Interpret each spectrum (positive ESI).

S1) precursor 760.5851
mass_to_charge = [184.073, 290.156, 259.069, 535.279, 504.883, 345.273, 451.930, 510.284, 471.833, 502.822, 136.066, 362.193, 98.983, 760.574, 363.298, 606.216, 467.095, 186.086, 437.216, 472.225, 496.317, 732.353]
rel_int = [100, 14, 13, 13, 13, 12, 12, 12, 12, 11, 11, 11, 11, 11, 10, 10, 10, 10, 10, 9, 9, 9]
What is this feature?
Level 3: PC 34:1 | C42H82NO8P | [M+H]+. Sum composition; the individual chains are not resolved. Elutes at 270 s.
Peaks: 362.193: C13H33NO8P+; 184.073: C5H15NO4P+

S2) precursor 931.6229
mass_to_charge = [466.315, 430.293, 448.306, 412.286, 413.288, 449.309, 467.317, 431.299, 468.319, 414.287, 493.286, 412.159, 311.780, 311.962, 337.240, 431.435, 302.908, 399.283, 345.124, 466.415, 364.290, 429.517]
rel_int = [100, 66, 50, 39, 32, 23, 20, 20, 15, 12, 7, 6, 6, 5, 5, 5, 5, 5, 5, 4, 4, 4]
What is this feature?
Composition C52H87N2O12+; not identified further. Elutes at 282 s.
Peaks: 466.315: C26H44NO6+; 448.306: C26H42NO5+; 431.435: C29H55N2+; 430.293: C26H40NO4+; 414.287: C22H40NO6+; 413.288: C23H41O6+; 412.286: C26H38NO3+; 412.159: C19H26NO9+; 399.283: C21H39N2O5+; 345.124: C21H17N2O3+

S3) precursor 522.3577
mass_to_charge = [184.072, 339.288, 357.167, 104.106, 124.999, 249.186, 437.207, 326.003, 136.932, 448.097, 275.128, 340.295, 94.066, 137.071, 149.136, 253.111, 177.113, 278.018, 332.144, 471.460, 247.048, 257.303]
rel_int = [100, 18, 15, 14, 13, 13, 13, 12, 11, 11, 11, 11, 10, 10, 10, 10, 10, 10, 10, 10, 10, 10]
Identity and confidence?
Level 3: LPC 18:1 | C26H52NO7P | [M+H]+. Double-bond position and branching are not determined. Elutes at 353 s.
Peaks: 339.288: C21H39O3+; 275.128: C16H19O4+; 249.186: C16H25O2+; 184.072: C5H15NO4P+; 124.999: C2H6O4P+; 94.066: C6H8N+

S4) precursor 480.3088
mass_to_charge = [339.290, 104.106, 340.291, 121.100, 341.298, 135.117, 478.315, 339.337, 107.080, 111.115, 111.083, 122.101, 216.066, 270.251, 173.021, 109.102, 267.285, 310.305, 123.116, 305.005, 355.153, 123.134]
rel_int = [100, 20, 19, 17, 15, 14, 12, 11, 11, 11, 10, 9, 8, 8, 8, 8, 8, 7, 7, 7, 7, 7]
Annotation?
[M+H]+ of LPE 18:1, C23H46NO7P (rule-based lipid annotation). The chain is known only by its carbons and double bonds. Elutes at 376 s.
Peaks: 339.290: C21H39O3+; 173.021: C3H10O6P+; 135.117: C10H15+; 109.102: C8H13+

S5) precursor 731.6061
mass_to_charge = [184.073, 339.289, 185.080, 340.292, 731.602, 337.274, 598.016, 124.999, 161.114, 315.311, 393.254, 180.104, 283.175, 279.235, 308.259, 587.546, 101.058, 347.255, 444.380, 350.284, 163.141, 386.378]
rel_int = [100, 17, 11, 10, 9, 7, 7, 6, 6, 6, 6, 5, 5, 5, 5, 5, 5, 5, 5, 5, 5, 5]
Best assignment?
sphingomyelin; SM 36:1;O2; C41H83N2O6P; [M+H]+. Only the total of carbons and double bonds is known. Elutes at 431 s.
Peaks: 731.602: precursor; 386.378: C27H48N+; 350.284: C25H36N+; 339.289: C21H39O3+; 308.259: C19H34NO2+; 184.073: C5H15NO4P+; 124.999: C2H6O4P+

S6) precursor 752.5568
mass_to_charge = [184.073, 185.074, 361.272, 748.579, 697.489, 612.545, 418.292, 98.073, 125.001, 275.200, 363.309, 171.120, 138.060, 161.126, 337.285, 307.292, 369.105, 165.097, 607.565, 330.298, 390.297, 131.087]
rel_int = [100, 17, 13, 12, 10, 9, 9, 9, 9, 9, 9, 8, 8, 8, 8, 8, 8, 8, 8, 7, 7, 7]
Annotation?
Ion formula probably C43H79NO7P+. Class: Glycerophospholipids. Elutes at 507 s.
Peaks: 612.545: C37H75NO3P+; 607.565: C39H75O4+; 361.272: C23H37O3+; 337.285: C18H42O3P+; 330.298: C19H40NO3+; 275.200: C18H27O2+; 184.073: C5H15NO4P+

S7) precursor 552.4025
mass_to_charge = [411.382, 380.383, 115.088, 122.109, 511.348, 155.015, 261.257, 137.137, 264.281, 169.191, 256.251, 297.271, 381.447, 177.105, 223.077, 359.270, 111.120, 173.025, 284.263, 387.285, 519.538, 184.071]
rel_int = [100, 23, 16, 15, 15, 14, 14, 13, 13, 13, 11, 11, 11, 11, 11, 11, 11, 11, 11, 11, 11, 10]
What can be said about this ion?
Composition C28H59NO7P+; not identified further. Class: Glycerophospholipids. Elutes at 508 s.
Peaks: 411.382: C26H51O3+; 381.447: C27H57+; 359.270: C20H40O3P+; 261.257: C19H33+; 173.025: C6H8NO3P+•

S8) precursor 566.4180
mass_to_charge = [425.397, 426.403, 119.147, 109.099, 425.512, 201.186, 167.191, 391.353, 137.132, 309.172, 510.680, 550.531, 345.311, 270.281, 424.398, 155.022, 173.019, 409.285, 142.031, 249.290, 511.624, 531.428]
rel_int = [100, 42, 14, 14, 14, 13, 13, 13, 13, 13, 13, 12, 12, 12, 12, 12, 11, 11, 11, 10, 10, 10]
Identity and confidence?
Level 3: LPE 24:0 | C29H60NO7P | [M+H]+. Elutes at 541 s.
Peaks: 425.397: C27H53O3+; 155.022: C6H5NO4+•; 137.132: C10H17+

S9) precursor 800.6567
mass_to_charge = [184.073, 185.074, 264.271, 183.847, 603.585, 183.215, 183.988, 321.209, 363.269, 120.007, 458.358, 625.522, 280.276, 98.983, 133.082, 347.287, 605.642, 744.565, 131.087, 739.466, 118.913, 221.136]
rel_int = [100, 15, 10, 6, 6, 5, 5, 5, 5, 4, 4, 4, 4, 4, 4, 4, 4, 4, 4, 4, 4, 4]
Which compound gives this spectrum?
Level 3: PC O-38:2 | C46H90NO7P | [M+H]+. Elutes at 580 s.
Peaks: 363.269: C26H35O+; 184.073: C5H15NO4P+

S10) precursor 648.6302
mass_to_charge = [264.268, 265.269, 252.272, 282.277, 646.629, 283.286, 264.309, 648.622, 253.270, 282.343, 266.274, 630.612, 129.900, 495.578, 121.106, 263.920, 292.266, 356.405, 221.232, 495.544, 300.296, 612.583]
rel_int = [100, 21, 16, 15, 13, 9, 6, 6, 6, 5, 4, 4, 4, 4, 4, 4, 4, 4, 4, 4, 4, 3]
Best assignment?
Lipid: Cer 18:1;O2/24:1 (C42H81NO3, [M+H]+). Double-bond positions are not determined. Elutes at 741 s.
Peaks: 648.622: precursor; 282.277: C18H36NO+; 264.268: C18H34N+

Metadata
Species named by the depositors: Pseudomonas aeruginosa group
Mass spectrometer: maXis
Run details: health: cystic fibrosis; material: sputum culture in artificial CF medium; setting: pH 6
Data set: WinCF pH Experiments
Accession: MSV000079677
